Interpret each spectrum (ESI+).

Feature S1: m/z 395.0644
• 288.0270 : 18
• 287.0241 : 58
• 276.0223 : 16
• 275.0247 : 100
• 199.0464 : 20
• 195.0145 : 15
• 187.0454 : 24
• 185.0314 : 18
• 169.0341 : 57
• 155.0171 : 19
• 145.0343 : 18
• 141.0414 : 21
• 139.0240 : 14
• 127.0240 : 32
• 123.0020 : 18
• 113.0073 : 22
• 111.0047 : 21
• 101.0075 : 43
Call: Unknown. tR 1.4 min.

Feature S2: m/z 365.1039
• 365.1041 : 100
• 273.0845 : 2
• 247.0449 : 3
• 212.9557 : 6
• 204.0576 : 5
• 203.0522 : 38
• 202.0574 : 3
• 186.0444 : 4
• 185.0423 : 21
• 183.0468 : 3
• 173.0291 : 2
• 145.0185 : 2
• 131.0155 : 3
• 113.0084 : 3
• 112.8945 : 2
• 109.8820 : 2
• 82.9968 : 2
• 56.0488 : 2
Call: Composition C12H22NaO11+; not identified further. tR 1.3 min.
Peak formulas, by exact mass: 82.9968 = H3O5+ | 113.0084 = CH5O6+ | 173.0291 = C3H9O8+ | 185.0423 = C6H10NaO5+ | 203.0522 = C6H12NaO6+ | 247.0449 = C9H11O8+ | 365.1041 = C12H22NaO11+ (precursor)

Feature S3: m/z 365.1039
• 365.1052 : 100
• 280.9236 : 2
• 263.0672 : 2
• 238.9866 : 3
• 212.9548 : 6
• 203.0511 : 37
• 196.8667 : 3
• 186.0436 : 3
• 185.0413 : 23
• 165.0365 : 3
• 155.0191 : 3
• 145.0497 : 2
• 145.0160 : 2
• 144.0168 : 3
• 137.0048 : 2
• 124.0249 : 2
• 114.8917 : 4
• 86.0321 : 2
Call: Composition C12H22NaO11+; not identified further. tR 1.3 min.
Peak formulas, by exact mass: 145.0497 = C6H9O4+ | 155.0191 = C3H7O7+ | 185.0413 = C6H10NaO5+ | 203.0511 = C6H12NaO6+ | 365.1052 = C12H22NaO11+ (precursor)

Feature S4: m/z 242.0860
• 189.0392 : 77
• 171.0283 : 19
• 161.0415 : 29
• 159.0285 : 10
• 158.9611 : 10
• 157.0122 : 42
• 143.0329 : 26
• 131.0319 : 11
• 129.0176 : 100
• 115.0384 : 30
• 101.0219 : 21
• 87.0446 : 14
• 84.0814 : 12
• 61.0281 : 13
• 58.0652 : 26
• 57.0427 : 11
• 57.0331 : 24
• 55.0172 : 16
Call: Composition C7H16NO8+; not identified further. tR 1.4 min.
Peak formulas, by exact mass: 55.0172 = C3H3O+ | 57.0331 = C3H5O+ | 61.0281 = C2H5O2+ | 87.0446 = C4H7O2+ | 101.0219 = C4H5O3+ | 115.0384 = C5H7O3+ | 129.0176 = C5H5O4+ | 143.0329 = C6H7O4+ (loss of CH9NO4) | 157.0122 = C6H5O5+ (loss of CH11NO3) | 159.0285 = C6H7O5+ (loss of CH9NO3) | 171.0283 = C7H7O5+ (loss of H9NO3) | 189.0392 = C7H9O6+ (loss of 2 H2O + NH3)

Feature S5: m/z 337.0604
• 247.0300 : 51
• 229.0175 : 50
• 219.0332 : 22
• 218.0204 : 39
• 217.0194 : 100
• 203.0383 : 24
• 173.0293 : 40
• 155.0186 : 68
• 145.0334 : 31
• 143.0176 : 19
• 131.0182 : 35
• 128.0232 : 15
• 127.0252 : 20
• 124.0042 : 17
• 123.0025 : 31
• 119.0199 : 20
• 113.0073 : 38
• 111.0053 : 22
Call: Unassigned. tR 1.4 min.

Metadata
Organism or sample type: Nepenthes x ventrata
Acquired on: Bruker Daltonics maXis series
Sample: material: pitcher tissue; method: concentrated injection, positive mode; extract: polar (methanol buffer); treatment: fed Drosophila melanogaster; time: 72 h
Dataset: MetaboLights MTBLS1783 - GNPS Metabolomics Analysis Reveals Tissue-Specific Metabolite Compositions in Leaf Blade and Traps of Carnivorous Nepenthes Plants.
